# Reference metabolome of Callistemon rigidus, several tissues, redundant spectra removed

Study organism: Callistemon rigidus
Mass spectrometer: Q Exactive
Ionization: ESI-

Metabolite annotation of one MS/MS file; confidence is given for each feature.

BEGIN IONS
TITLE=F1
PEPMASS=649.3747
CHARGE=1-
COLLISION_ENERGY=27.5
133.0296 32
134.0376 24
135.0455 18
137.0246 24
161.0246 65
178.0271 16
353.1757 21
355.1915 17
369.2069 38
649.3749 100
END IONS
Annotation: Ion C39H53O8-, likely [M-H]- of C39H54O8; structure open. Estimated probability 0.99.
Candidates for C39H54O8 [M-H]-, with the chance of each: COc1ccc(C=CC(=O)OC2C(O)CC3(C)C(CCC4(C)C3CC=C3C5C(C)CCCC5(C(=O)OO)CCC34C)C2(C)C)cc1O: 0.08; CC1CCC2(C(=O)O)CCC3(C)C(=CC(OO)C4C5(C)CCC(OC(=O)C=Cc6ccc(O)c(O)c6)C(C)(C)C5CCC43C)C2C1C (in silico): 0.05; CC1(C)CCC2(C(=O)O)CCC3(COC(=O)C=Cc4ccc(O)c(O)c4)C(=CCC4C5(C)CCC(O)(O)C(C)(C)C5CCC43C)C2C1: 0.04; none of these: 0.83
Fragment ions: m/z 133.0296 C8H5O2-; m/z 134.0376 C8H6O2-•; m/z 135.0455 C8H7O2-; m/z 137.0246 C7H5O3-; m/z 161.0246 C9H5O3-; m/z 178.0271 C9H6O4-•; m/z 353.1757 C22H25O4-; m/z 355.1915 C22H27O4-; m/z 369.2069 C23H29O4-; m/z 649.3749 C39H53O8- precursor

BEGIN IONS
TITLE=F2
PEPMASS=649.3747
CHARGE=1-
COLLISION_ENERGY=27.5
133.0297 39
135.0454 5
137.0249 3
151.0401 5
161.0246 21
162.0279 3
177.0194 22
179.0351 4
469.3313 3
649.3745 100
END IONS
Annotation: Ion C39H53O8-, likely [M-H]- of C39H54O8; structure open. Estimated probability 0.99.
Candidates for C39H54O8 [M-H]-, with the chance of each: CC1(C)CCC2(C(=O)O)CCC3(COC(=O)C=Cc4ccc(O)c(O)c4)C(=CCC4C5(C)CCC(O)(O)C(C)(C)C5CCC43C)C2C1: 0.06; COc1ccc(C=CC(=O)OC2C(O)CC3(C)C(CCC4(C)C3CC=C3C5C(C)CCCC5(C(=O)OO)CCC34C)C2(C)C)cc1O: 0.04; C=C(C)C1CCC2(C(=O)O)CCC3(CO)C(CCC4C5(C)CC(OC(=O)C=Cc6ccc(O)c(O)c6)C(O)C(C)(C)C5CCC43C)C12: 0.04; 3-trans-Caffeoyltormentic acid, CC1CCC2(C(=O)O)CCC3(C)C(=CCC4C5(C)CC(O)C(OC(=O)C=Cc6ccc(O)c(O)c6)C(C)(C)C5CCC43C)C2C1(C)O: 0.04; none of these: 0.82
Fragment ions: m/z 133.0297 C8H5O2-; m/z 135.0454 C8H7O2-; m/z 137.0249 C7H5O3-; m/z 151.0401 C8H7O3-; m/z 161.0246 C9H5O3-; m/z 177.0194 C9H5O4-; m/z 179.0351 C9H7O4-; m/z 469.3313 C30H45O4- (C9H8O4 lost); m/z 649.3745 C39H53O8- precursor

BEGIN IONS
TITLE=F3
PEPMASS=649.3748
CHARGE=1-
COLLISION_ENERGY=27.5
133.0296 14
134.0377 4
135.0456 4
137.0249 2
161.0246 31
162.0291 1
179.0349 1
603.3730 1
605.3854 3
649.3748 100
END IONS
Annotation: Composition C39H53O8-; not identified further. Estimated probability 1.00.
Fragment ions: m/z 133.0296 C8H5O2-; m/z 134.0377 C8H6O2-•; m/z 135.0456 C8H7O2-; m/z 137.0249 C7H5O3-; m/z 161.0246 C9H5O3-; m/z 179.0349 C9H7O4-; m/z 605.3854 C38H53O6- (CO2 lost); m/z 649.3748 C39H53O8- precursor

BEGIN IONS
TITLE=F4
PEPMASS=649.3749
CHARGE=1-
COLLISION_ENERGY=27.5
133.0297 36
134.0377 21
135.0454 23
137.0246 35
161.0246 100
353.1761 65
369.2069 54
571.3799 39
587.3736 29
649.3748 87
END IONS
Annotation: Ion C39H53O8-, likely [M-H]- of C39H54O8; structure open. Likely class: Prenol lipids. Estimated probability 0.99.
Fragment ions: m/z 133.0297 C8H5O2-; m/z 134.0377 C8H6O2-•; m/z 135.0454 C8H7O2-; m/z 137.0246 C7H5O3-; m/z 161.0246 C9H5O3-; m/z 353.1761 C22H25O4-; m/z 369.2069 C23H29O4-; m/z 571.3799 C38H51O4- (CH2O4 lost); m/z 587.3736 C38H51O5- (CH2O3 lost); m/z 649.3748 C39H53O8- precursor

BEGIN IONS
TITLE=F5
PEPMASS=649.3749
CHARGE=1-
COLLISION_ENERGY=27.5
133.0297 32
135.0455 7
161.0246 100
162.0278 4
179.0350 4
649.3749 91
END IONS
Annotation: Ion C39H53O8-, likely [M-H]- of C39H54O8; structure open. Estimated probability 0.99.
Candidates for C39H54O8 [M-H]-, with the chance of each: 3-trans-Caffeoyltormentic acid, CC1CCC2(C(=O)O)CCC3(C)C(=CCC4C5(C)CC(O)C(OC(=O)C=Cc6ccc(O)c(O)c6)C(C)(C)C5CCC43C)C2C1(C)O: 0.11; CC1CCC2(C(=O)O)CCC3(C)C(=CCC4C5(C)CCC(O)C(C)(COC(=O)C=Cc6ccc(O)c(O)c6)C5CCC43C)C2C1(C)O (in silico): 0.06; none of these: 0.83
Fragment ions: m/z 133.0297 C8H5O2-; m/z 135.0455 C8H7O2-; m/z 161.0246 C9H5O3-; m/z 649.3749 C39H53O8- precursor

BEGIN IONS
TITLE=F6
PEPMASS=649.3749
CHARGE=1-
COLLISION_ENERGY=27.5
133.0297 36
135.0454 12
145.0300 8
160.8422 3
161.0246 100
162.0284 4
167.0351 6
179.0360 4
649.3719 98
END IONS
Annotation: Ion C39H53O8-, likely [M-H]- of C39H54O8; structure open. Estimated probability 0.99.
Candidates for C39H54O8 [M-H]-, with the chance of each: 3-trans-Caffeoyltormentic acid, CC1CCC2(C(=O)O)CCC3(C)C(=CCC4C5(C)CC(O)C(OC(=O)C=Cc6ccc(O)c(O)c6)C(C)(C)C5CCC43C)C2C1(C)O: 0.11; CC1CCC2(C(=O)O)CCC3(C)C(=CCC4C5(C)CCC(O)C(C)(COC(=O)C=Cc6ccc(O)c(O)c6)C5CCC43C)C2C1(C)O (in silico): 0.06; none of these: 0.83
Fragment ions: m/z 133.0297 C8H5O2-; m/z 135.0454 C8H7O2-; m/z 145.0300 C9H5O2-; m/z 161.0246 C9H5O3-; m/z 167.0351 C8H7O4-; m/z 649.3719 C39H53O8- precursor

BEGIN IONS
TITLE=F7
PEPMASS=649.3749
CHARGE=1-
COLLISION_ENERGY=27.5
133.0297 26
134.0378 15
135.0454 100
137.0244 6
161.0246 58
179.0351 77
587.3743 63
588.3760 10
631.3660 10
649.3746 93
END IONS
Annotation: Ion C39H53O8-, likely [M-H]- of C39H54O8; structure open. Likely class: Prenol lipids. Estimated probability 0.99.
Fragment ions: m/z 133.0297 C8H5O2-; m/z 134.0378 C8H6O2-•; m/z 135.0454 C8H7O2-; m/z 137.0244 C7H5O3-; m/z 161.0246 C9H5O3-; m/z 179.0351 C9H7O4-; m/z 587.3743 C38H51O5- (CH2O3 lost); m/z 631.3660 C39H51O7- (H2O lost); m/z 649.3746 C39H53O8- precursor

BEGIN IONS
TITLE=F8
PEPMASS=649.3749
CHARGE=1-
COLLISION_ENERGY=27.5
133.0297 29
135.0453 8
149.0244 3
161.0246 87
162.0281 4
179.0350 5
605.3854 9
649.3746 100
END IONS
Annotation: Ion C39H53O8-, likely [M-H]- of C39H54O8; structure open. Estimated probability 0.99.
Candidates for C39H54O8 [M-H]-, with the chance of each: 3-trans-Caffeoyltormentic acid, CC1CCC2(C(=O)O)CCC3(C)C(=CCC4C5(C)CC(O)C(OC(=O)C=Cc6ccc(O)c(O)c6)C(C)(C)C5CCC43C)C2C1(C)O: 0.11; CC1CCC2(C(=O)O)CCC3(C)C(=CCC4C5(C)CCC(O)C(C)(COC(=O)C=Cc6ccc(O)c(O)c6)C5CCC43C)C2C1(C)O (in silico): 0.06; none of these: 0.83
Fragment ions: m/z 133.0297 C8H5O2-; m/z 135.0453 C8H7O2-; m/z 161.0246 C9H5O3-; m/z 179.0350 C9H7O4-; m/z 605.3854 C38H53O6- (CO2 lost); m/z 649.3746 C39H53O8- precursor

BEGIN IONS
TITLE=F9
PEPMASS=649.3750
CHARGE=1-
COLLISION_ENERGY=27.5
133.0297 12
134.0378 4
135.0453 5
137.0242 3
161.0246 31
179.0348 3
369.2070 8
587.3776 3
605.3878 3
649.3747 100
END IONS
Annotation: Ion C39H53O8-, likely [M-H]- of C39H54O8; structure open. Estimated probability 0.95.
Candidates for C39H54O8 [M-H]-, with the chance of each: 3-trans-Caffeoyltormentic acid, CC1CCC2(C(=O)O)CCC3(C)C(=CCC4C5(C)CC(O)C(OC(=O)C=Cc6ccc(O)c(O)c6)C(C)(C)C5CCC43C)C2C1(C)O: 0.11; CC1CCC2(C(=O)O)CCC3(C)C(=CCC4C5(C)CCC(O)C(C)(COC(=O)C=Cc6ccc(O)c(O)c6)C5CCC43C)C2C1(C)O (in silico): 0.06; none of these: 0.83
Fragment ions: m/z 133.0297 C8H5O2-; m/z 134.0378 C8H6O2-•; m/z 135.0453 C8H7O2-; m/z 137.0242 C7H5O3-; m/z 161.0246 C9H5O3-; m/z 179.0348 C9H7O4-; m/z 369.2070 C23H29O4-; m/z 605.3878 C38H53O6- (CO2 lost); m/z 649.3747 C39H53O8- precursor

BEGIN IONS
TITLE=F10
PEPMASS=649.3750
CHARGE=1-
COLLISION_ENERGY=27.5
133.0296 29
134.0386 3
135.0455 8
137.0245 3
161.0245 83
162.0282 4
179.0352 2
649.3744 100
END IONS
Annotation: Ion C39H53O8-, likely [M-H]- of C39H54O8; structure open. Estimated probability 0.99.
Candidates for C39H54O8 [M-H]-, with the chance of each: 3-trans-Caffeoyltormentic acid, CC1CCC2(C(=O)O)CCC3(C)C(=CCC4C5(C)CC(O)C(OC(=O)C=Cc6ccc(O)c(O)c6)C(C)(C)C5CCC43C)C2C1(C)O: 0.11; CC1CCC2(C(=O)O)CCC3(C)C(=CCC4C5(C)CCC(O)C(C)(COC(=O)C=Cc6ccc(O)c(O)c6)C5CCC43C)C2C1(C)O (in silico): 0.06; none of these: 0.83
Fragment ions: m/z 133.0296 C8H5O2-; m/z 135.0455 C8H7O2-; m/z 161.0245 C9H5O3-; m/z 649.3744 C39H53O8- precursor

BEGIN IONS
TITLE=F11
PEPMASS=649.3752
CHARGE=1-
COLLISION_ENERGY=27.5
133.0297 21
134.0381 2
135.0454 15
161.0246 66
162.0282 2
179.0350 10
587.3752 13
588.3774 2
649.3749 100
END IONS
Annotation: Ion C39H53O8-, likely [M-H]- of C39H54O8; structure open. Estimated probability 0.98.
Candidates for C39H54O8 [M-H]-, with the chance of each: 3-trans-Caffeoyltormentic acid, CC1CCC2(C(=O)O)CCC3(C)C(=CCC4C5(C)CC(O)C(OC(=O)C=Cc6ccc(O)c(O)c6)C(C)(C)C5CCC43C)C2C1(C)O: 0.11; CC1CCC2(C(=O)O)CCC3(C)C(=CCC4C5(C)CCC(O)C(C)(COC(=O)C=Cc6ccc(O)c(O)c6)C5CCC43C)C2C1(C)O (in silico): 0.06; none of these: 0.83
Fragment ions: m/z 133.0297 C8H5O2-; m/z 135.0454 C8H7O2-; m/z 161.0246 C9H5O3-; m/z 179.0350 C9H7O4-; m/z 587.3752 C38H51O5- (CH2O3 lost); m/z 649.3749 C39H53O8- precursor

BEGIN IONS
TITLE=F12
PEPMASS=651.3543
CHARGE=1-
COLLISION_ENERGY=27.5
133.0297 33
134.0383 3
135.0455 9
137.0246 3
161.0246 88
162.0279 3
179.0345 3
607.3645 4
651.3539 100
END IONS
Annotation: Ion C38H51O9-, likely [M-H]- of C38H52O9; structure open. Estimated probability 0.98.
Fragment ions: m/z 133.0297 C8H5O2-; m/z 135.0455 C8H7O2-; m/z 161.0246 C9H5O3-; m/z 607.3645 C37H51O7- (CO2 lost); m/z 651.3539 C38H51O9- precursor

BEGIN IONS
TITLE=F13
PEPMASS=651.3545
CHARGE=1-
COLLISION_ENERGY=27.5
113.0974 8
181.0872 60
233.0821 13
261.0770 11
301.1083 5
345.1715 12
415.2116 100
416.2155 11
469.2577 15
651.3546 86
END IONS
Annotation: Ion C38H51O9-, likely [M-H]- of C38H52O9; structure open. Estimated probability 0.96.
Candidates for C38H52O9 [M-H]-, with the chance of each: CC(C)C(=O)c1c(O)c(C(C2=C(O)C(C)(C)C(=O)C(C)(C)C2=O)C(C)C)c(O)c2c1OC13OC(C)(C)CC1C2C(C)(C)C(=O)C3(C)C: 0.18; CC(C)C(=O)c1c(O)c(C(C2=C(O)C(C)(C)C(=O)C(C)(C)C2=O)C(C)C)c2c3c1OC(C)(C)CC3C1C(C)(C)C(=O)C(C)(C)C1(O)O2: 0.08; CC(C)C(=O)c1c(O)c(C(C2=C(O)C(C)(C)C(=O)C(C)(C)C2=O)C(C)C)cc(C(C2=C(O)C(C)(C)C(=O)C(C)(C)C2=O)C(C)C)c1O: 0.05; none of these: 0.69
Fragment ions: m/z 113.0974 C7H13O-; m/z 181.0872 C10H13O3-; m/z 233.0821 C13H13O4-; m/z 261.0770 C14H13O5-; m/z 301.1083 C17H17O5-; m/z 345.1715 C20H25O5-; m/z 415.2116 C24H31O6-; m/z 651.3546 C38H51O9- precursor

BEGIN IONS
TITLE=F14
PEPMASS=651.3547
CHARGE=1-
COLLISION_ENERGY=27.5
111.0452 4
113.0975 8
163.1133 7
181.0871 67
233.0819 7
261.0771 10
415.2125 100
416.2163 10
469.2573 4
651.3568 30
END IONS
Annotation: Ion C38H51O9-, likely [M-H]- of C38H52O9; structure open. Estimated probability 0.96.
Candidates for C38H52O9 [M-H]-, with the chance of each: CC(C)C(=O)c1c(O)c(C(C2=C(O)C(C)(C)C(=O)C(C)(C)C2=O)C(C)C)c(O)c2c1OC13OC(C)(C)CC1C2C(C)(C)C(=O)C3(C)C: 0.18; CC(C)C(=O)c1c(O)c(C(C2=C(O)C(C)(C)C(=O)C(C)(C)C2=O)C(C)C)c2c3c1OC(C)(C)CC3C1C(C)(C)C(=O)C(C)(C)C1(O)O2: 0.08; CC(C)C(=O)c1c(O)c(C(C2=C(O)C(C)(C)C(=O)C(C)(C)C2=O)C(C)C)cc(C(C2=C(O)C(C)(C)C(=O)C(C)(C)C2=O)C(C)C)c1O: 0.05; none of these: 0.69
Fragment ions: m/z 113.0975 C7H13O-; m/z 163.1133 C11H15O-; m/z 181.0871 C10H13O3-; m/z 233.0819 C13H13O4-; m/z 261.0771 C14H13O5-; m/z 415.2125 C24H31O6-; m/z 651.3568 C38H51O9- precursor

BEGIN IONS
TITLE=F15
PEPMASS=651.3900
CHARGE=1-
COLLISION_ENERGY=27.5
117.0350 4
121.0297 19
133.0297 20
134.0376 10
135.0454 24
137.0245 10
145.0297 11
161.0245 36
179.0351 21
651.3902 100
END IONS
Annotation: Ion C39H55O8-, likely [M-H]- of C39H56O8; structure open. Estimated probability 0.94.
Fragment ions: m/z 117.0350 C8H5O-; m/z 121.0297 C7H5O2-; m/z 133.0297 C8H5O2-; m/z 134.0376 C8H6O2-•; m/z 135.0454 C8H7O2-; m/z 137.0245 C7H5O3-; m/z 145.0297 C9H5O2-; m/z 161.0245 C9H5O3-; m/z 179.0351 C9H7O4-; m/z 651.3902 C39H55O8- precursor

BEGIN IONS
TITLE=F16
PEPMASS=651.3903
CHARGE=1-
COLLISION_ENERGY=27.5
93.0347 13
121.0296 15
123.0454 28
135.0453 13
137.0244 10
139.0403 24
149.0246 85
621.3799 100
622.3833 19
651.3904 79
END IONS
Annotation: Ion C39H55O8-, likely [M-H]- of C39H56O8; structure open. Estimated probability 1.00.
Fragment ions: m/z 93.0347 C6H5O-; m/z 121.0296 C7H5O2-; m/z 123.0454 C7H7O2-; m/z 135.0453 C8H7O2-; m/z 137.0244 C7H5O3-; m/z 139.0403 C7H7O3-; m/z 149.0246 C8H5O3-; m/z 621.3799 C38H53O7- (CH2O lost); m/z 651.3904 C39H55O8- precursor

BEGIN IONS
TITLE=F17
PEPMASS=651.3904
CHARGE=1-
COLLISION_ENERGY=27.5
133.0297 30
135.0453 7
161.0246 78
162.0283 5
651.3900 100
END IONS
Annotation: Ion C39H55O8-, likely [M-H]- of C39H56O8; structure open. Estimated probability 0.98.
Fragment ions: m/z 133.0297 C8H5O2-; m/z 135.0453 C8H7O2-; m/z 161.0246 C9H5O3-; m/z 651.3900 C39H55O8- precursor

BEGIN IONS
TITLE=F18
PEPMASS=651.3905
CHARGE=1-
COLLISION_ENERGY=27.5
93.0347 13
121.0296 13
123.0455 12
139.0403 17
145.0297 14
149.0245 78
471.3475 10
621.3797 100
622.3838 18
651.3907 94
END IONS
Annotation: Ion C39H55O8-, likely [M-H]- of C39H56O8; structure open. Estimated probability 1.00.
Fragment ions: m/z 93.0347 C6H5O-; m/z 121.0296 C7H5O2-; m/z 123.0455 C7H7O2-; m/z 139.0403 C7H7O3-; m/z 145.0297 C9H5O2-; m/z 149.0245 C8H5O3-; m/z 471.3475 C30H47O4- (C9H8O4 lost); m/z 621.3797 C38H53O7- (CH2O lost); m/z 651.3907 C39H55O8- precursor

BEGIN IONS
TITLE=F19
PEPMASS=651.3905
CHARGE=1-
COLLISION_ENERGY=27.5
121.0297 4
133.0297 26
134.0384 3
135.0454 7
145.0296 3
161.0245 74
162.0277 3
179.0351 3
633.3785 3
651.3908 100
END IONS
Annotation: Ion C39H55O8-, likely [M-H]- of C39H56O8; structure open. Estimated probability 0.98.
Fragment ions: m/z 121.0297 C7H5O2-; m/z 133.0297 C8H5O2-; m/z 135.0454 C8H7O2-; m/z 161.0245 C9H5O3-; m/z 633.3785 C39H53O7- (H2O lost); m/z 651.3908 C39H55O8- precursor

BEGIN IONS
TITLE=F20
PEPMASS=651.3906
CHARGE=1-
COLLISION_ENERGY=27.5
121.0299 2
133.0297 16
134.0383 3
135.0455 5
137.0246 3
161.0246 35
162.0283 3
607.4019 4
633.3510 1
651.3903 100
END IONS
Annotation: Ion C39H55O8-, likely [M-H]- of C39H56O8; structure open. Estimated probability 0.98.
Fragment ions: m/z 121.0299 C7H5O2-; m/z 133.0297 C8H5O2-; m/z 135.0455 C8H7O2-; m/z 137.0246 C7H5O3-; m/z 161.0246 C9H5O3-; m/z 607.4019 C38H55O6- (CO2 lost); m/z 651.3903 C39H55O8- precursor

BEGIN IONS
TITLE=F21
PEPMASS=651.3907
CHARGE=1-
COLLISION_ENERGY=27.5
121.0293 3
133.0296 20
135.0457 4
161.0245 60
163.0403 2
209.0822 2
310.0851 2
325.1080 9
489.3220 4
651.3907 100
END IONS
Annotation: Ion C39H55O8-, likely [M-H]- of C39H56O8; structure open. Estimated probability 0.94.
Fragment ions: m/z 121.0293 C7H5O2-; m/z 133.0296 C8H5O2-; m/z 135.0457 C8H7O2-; m/z 161.0245 C9H5O3-; m/z 209.0822 C11H13O4-; m/z 325.1080 C19H17O5-; m/z 489.3220 C29H45O6- (C10H10O2 lost); m/z 651.3907 C39H55O8- precursor

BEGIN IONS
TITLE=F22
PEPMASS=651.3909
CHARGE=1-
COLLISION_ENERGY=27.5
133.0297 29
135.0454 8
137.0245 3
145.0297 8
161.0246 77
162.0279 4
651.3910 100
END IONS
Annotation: Ion C39H55O8-, likely [M-H]- of C39H56O8; structure open. Estimated probability 0.98.
Fragment ions: m/z 133.0297 C8H5O2-; m/z 135.0454 C8H7O2-; m/z 145.0297 C9H5O2-; m/z 161.0246 C9H5O3-; m/z 651.3910 C39H55O8- precursor

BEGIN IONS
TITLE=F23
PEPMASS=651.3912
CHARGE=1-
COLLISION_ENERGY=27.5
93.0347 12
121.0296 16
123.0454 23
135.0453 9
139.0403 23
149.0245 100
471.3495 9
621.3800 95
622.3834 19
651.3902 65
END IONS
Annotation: Ion C39H55O8-, likely [M-H]- of C39H56O8; structure open. Estimated probability 1.00.
Fragment ions: m/z 93.0347 C6H5O-; m/z 121.0296 C7H5O2-; m/z 123.0454 C7H7O2-; m/z 135.0453 C8H7O2-; m/z 139.0403 C7H7O3-; m/z 149.0245 C8H5O3-; m/z 471.3495 C30H47O4- (C9H8O4 lost); m/z 621.3800 C38H53O7- (CH2O lost); m/z 651.3902 C39H55O8- precursor

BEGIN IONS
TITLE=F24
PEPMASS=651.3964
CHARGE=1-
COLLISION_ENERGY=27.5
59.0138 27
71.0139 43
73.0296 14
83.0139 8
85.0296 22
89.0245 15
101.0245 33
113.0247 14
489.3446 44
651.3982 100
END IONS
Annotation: Ion C32H59O13-, likely [M-H]- of C32H60O13; structure open. Estimated probability 0.98.
Fragment ions: m/z 59.0138 C2H3O2-; m/z 71.0139 C3H3O2-; m/z 73.0296 C3H5O2-; m/z 83.0139 C4H3O2-; m/z 85.0296 C4H5O2-; m/z 89.0245 C3H5O3-; m/z 101.0245 C4H5O3-; m/z 113.0247 C5H5O3-; m/z 489.3446 C26H49O8- (C6H10O5 lost); m/z 651.3982 C32H59O13- precursor

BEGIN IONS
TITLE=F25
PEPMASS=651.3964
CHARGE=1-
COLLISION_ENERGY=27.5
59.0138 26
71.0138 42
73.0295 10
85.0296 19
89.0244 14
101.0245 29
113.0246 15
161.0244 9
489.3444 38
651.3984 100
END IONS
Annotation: Composition C32H59O13-; not identified further. Estimated probability 1.00.
Fragment ions: m/z 59.0138 C2H3O2-; m/z 71.0138 C3H3O2-; m/z 73.0295 C3H5O2-; m/z 85.0296 C4H5O2-; m/z 89.0244 C3H5O3-; m/z 101.0245 C4H5O3-; m/z 113.0246 C5H5O3-; m/z 161.0244 C9H5O3-; m/z 489.3444 C26H49O8- (C6H10O5 lost); m/z 651.3984 C32H59O13- precursor

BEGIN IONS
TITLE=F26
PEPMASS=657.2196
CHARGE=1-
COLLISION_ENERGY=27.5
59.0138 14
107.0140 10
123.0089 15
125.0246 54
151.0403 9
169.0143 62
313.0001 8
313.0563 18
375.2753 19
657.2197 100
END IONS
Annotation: Ion C33H37O14-, likely [M-H]- of C33H38O14; structure open. Estimated probability 0.96.
Fragment ions: m/z 59.0138 C2H3O2-; m/z 125.0246 C6H5O3-; m/z 151.0403 C8H7O3-; m/z 169.0143 C7H5O5-; m/z 313.0563 C13H13O9-; m/z 657.2197 C33H37O14- precursor

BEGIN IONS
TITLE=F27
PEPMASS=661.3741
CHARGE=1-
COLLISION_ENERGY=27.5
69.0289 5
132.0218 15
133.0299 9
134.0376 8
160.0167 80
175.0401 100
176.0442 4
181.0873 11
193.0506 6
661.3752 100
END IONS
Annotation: Composition C40H53O8-; not identified further. Estimated probability 0.99.
Fragment ions: m/z 133.0299 C8H5O2-; m/z 175.0401 C10H7O3-; m/z 181.0873 C10H13O3-; m/z 193.0506 C10H9O4-; m/z 661.3752 C40H53O8- precursor

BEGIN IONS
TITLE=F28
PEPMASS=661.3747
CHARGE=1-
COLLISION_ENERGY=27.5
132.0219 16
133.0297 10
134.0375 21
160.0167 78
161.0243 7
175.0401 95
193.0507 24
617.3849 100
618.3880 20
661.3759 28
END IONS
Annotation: Composition C40H53O8-; not identified further. Estimated probability 0.99.
Fragment ions: m/z 133.0297 C8H5O2-; m/z 134.0375 C8H6O2-•; m/z 161.0243 C9H5O3-; m/z 175.0401 C10H7O3-; m/z 193.0507 C10H9O4-; m/z 617.3849 C39H53O6- (CO2 lost); m/z 661.3759 C40H53O8- precursor

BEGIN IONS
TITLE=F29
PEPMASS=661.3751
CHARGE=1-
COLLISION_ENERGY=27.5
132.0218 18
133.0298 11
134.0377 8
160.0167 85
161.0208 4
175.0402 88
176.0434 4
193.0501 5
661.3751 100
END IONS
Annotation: Ion C40H53O8-, likely [M-H]- of C40H54O8; structure open. Estimated probability 0.98.
Fragment ions: m/z 133.0298 C8H5O2-; m/z 175.0402 C10H7O3-; m/z 193.0501 C10H9O4-; m/z 661.3751 C40H53O8- precursor

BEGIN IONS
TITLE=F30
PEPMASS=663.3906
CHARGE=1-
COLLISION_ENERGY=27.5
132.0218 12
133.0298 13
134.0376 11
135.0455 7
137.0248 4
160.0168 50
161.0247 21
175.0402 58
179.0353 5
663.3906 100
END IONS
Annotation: Ion C40H55O8-, likely [M-H]- of C40H56O8; structure open. Estimated probability 0.96.
Candidates for C40H56O8 [M-H]-, with the chance of each: 3-O-trans-Feruloyleuscaphic acid, COc1cc(C=CC(=O)OC2C(O)CC3(C)C(CCC4(C)C3CC=C3C5C(C(=O)O)(CCC(C)C5(C)O)CCC34C)C2(C)C)ccc1O: 0.08; COc1cc(C=CC(=O)OCC2(C)C(O)CCC3(C)C2CCC2(C)C3CC=C3C4C(C(=O)O)(CCC(C)C4(C)O)CCC32C)ccc1O: 0.04; none of these: 0.88
Fragment ions: m/z 133.0298 C8H5O2-; m/z 134.0376 C8H6O2-•; m/z 135.0455 C8H7O2-; m/z 137.0248 C7H5O3-; m/z 161.0247 C9H5O3-; m/z 175.0402 C10H7O3-; m/z 179.0353 C9H7O4-; m/z 663.3906 C40H55O8- precursor

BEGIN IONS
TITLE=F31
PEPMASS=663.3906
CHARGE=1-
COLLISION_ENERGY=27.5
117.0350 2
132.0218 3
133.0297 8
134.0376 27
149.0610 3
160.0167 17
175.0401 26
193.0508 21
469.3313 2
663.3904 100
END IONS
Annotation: Ion C40H55O8-, likely [M-H]- of C40H56O8; structure open. Estimated probability 0.96.
Candidates for C40H56O8 [M-H]-, with the chance of each: 3-O-trans-Feruloyleuscaphic acid, COc1cc(C=CC(=O)OC2C(O)CC3(C)C(CCC4(C)C3CC=C3C5C(C(=O)O)(CCC(C)C5(C)O)CCC34C)C2(C)C)ccc1O: 0.08; COc1cc(C=CC(=O)OCC2(C)C(O)CCC3(C)C2CCC2(C)C3CC=C3C4C(C(=O)O)(CCC(C)C4(C)O)CCC32C)ccc1O: 0.04; none of these: 0.88
Fragment ions: m/z 117.0350 C8H5O-; m/z 133.0297 C8H5O2-; m/z 134.0376 C8H6O2-•; m/z 149.0610 C9H9O2-; m/z 175.0401 C10H7O3-; m/z 193.0508 C10H9O4-; m/z 469.3313 C30H45O4- (C10H10O4 lost); m/z 663.3904 C40H55O8- precursor

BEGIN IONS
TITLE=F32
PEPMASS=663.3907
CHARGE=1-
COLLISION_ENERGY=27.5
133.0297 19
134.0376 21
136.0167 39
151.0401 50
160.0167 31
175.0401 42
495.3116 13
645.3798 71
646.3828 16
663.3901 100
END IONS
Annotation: Ion C40H55O8-, likely [M-H]- of C40H56O8; structure open. Estimated probability 0.99.
Candidates for C40H56O8 [M-H]-, with the chance of each: 3-O-trans-Feruloyleuscaphic acid, COc1cc(C=CC(=O)OC2C(O)CC3(C)C(CCC4(C)C3CC=C3C5C(C(=O)O)(CCC(C)C5(C)O)CCC34C)C2(C)C)ccc1O: 0.19; COc1cc(C=CC(=O)OCC2(C)C(O)CCC3(C)C2CCC2(C)C3CC=C3C4C(C(=O)O)(CCC(C)C4(C)O)CCC32C)ccc1O: 0.09; COc1ccc(C=CC(=O)OC2C(O)CC3(C)C(CCC4(C)C3CC=C3C5C(C)C(C)CC(C(=O)O)C5C(O)CC34C)C2(C)C)cc1O: 0.04; none of these: 0.68
Fragment ions: m/z 133.0297 C8H5O2-; m/z 134.0376 C8H6O2-•; m/z 136.0167 C7H4O3-•; m/z 151.0401 C8H7O3-; m/z 175.0401 C10H7O3-; m/z 495.3116 C31H43O5- (C9H12O3 lost); m/z 645.3798 C40H53O7- (H2O lost); m/z 663.3901 C40H55O8- precursor

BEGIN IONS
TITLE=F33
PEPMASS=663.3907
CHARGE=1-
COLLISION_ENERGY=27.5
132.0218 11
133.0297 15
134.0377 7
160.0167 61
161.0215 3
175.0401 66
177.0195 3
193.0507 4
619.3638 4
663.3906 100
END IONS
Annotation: Ion C40H55O8-, likely [M-H]- of C40H56O8; structure open. Estimated probability 0.99.
Candidates for C40H56O8 [M-H]-, with the chance of each: 3-O-trans-Feruloyleuscaphic acid, COc1cc(C=CC(=O)OC2C(O)CC3(C)C(CCC4(C)C3CC=C3C5C(C(=O)O)(CCC(C)C5(C)O)CCC34C)C2(C)C)ccc1O: 0.08; COc1cc(C=CC(=O)OCC2(C)C(O)CCC3(C)C2CCC2(C)C3CC=C3C4C(C(=O)O)(CCC(C)C4(C)O)CCC32C)ccc1O: 0.04; none of these: 0.88
Fragment ions: m/z 133.0297 C8H5O2-; m/z 134.0377 C8H6O2-•; m/z 175.0401 C10H7O3-; m/z 177.0195 C9H5O4-; m/z 193.0507 C10H9O4-; m/z 619.3638 C38H51O7- (C2H4O lost); m/z 663.3906 C40H55O8- precursor

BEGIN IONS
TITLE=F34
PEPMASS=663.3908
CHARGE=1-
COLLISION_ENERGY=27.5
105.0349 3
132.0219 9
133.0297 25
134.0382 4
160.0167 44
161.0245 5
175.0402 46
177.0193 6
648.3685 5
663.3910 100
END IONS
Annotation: Ion C40H55O8-, likely [M-H]- of C40H56O8; structure open. Estimated probability 0.98.
Candidates for C40H56O8 [M-H]-, with the chance of each: 3-O-trans-Feruloyleuscaphic acid, COc1cc(C=CC(=O)OC2C(O)CC3(C)C(CCC4(C)C3CC=C3C5C(C(=O)O)(CCC(C)C5(C)O)CCC34C)C2(C)C)ccc1O: 0.08; COc1cc(C=CC(=O)OCC2(C)C(O)CCC3(C)C2CCC2(C)C3CC=C3C4C(C(=O)O)(CCC(C)C4(C)O)CCC32C)ccc1O: 0.04; none of these: 0.88
Fragment ions: m/z 105.0349 C7H5O-; m/z 133.0297 C8H5O2-; m/z 161.0245 C9H5O3-; m/z 175.0402 C10H7O3-; m/z 177.0193 C9H5O4-; m/z 648.3685 C39H52O8-•; m/z 663.3910 C40H55O8- precursor

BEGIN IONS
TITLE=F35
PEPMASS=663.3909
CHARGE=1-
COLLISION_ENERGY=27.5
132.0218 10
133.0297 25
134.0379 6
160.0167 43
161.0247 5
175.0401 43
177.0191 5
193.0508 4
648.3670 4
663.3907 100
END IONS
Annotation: Ion C40H55O8-, likely [M-H]- of C40H56O8; structure open. Estimated probability 0.97.
Candidates for C40H56O8 [M-H]-, with the chance of each: 3-O-trans-Feruloyleuscaphic acid, COc1cc(C=CC(=O)OC2C(O)CC3(C)C(CCC4(C)C3CC=C3C5C(C(=O)O)(CCC(C)C5(C)O)CCC34C)C2(C)C)ccc1O: 0.08; COc1cc(C=CC(=O)OCC2(C)C(O)CCC3(C)C2CCC2(C)C3CC=C3C4C(C(=O)O)(CCC(C)C4(C)O)CCC32C)ccc1O: 0.04; none of these: 0.88
Fragment ions: m/z 133.0297 C8H5O2-; m/z 134.0379 C8H6O2-•; m/z 161.0247 C9H5O3-; m/z 175.0401 C10H7O3-; m/z 177.0191 C9H5O4-; m/z 193.0508 C10H9O4-; m/z 663.3907 C40H55O8- precursor

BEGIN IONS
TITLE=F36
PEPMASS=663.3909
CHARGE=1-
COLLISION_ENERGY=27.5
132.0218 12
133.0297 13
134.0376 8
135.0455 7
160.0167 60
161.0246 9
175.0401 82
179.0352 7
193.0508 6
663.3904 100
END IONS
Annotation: Ion C40H55O8-, likely [M-H]- of C40H56O8; structure open. Estimated probability 0.97.
Candidates for C40H56O8 [M-H]-, with the chance of each: 3-O-trans-Feruloyleuscaphic acid, COc1cc(C=CC(=O)OC2C(O)CC3(C)C(CCC4(C)C3CC=C3C5C(C(=O)O)(CCC(C)C5(C)O)CCC34C)C2(C)C)ccc1O: 0.08; COc1cc(C=CC(=O)OCC2(C)C(O)CCC3(C)C2CCC2(C)C3CC=C3C4C(C(=O)O)(CCC(C)C4(C)O)CCC32C)ccc1O: 0.04; none of these: 0.88
Fragment ions: m/z 133.0297 C8H5O2-; m/z 135.0455 C8H7O2-; m/z 161.0246 C9H5O3-; m/z 175.0401 C10H7O3-; m/z 179.0352 C9H7O4-; m/z 193.0508 C10H9O4-; m/z 663.3904 C40H55O8- precursor

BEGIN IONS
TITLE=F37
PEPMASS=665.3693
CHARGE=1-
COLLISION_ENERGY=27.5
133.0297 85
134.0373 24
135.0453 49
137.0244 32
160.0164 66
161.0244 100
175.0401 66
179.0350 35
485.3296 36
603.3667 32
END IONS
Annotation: Composition C39H53O9-; not identified further. Estimated probability 0.91.
Fragment ions: m/z 133.0297 C8H5O2-; m/z 134.0373 C8H6O2-•; m/z 135.0453 C8H7O2-; m/z 137.0244 C7H5O3-; m/z 161.0244 C9H5O3-; m/z 175.0401 C10H7O3-; m/z 179.0350 C9H7O4-; m/z 485.3296 C30H45O5- (C9H8O4 lost)

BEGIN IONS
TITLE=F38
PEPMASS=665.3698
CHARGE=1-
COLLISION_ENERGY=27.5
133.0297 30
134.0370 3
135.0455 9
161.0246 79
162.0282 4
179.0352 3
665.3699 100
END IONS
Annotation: Composition C39H53O9-; not identified further. Estimated probability 1.00.
Fragment ions: m/z 133.0297 C8H5O2-; m/z 135.0455 C8H7O2-; m/z 161.0246 C9H5O3-; m/z 665.3699 C39H53O9- precursor
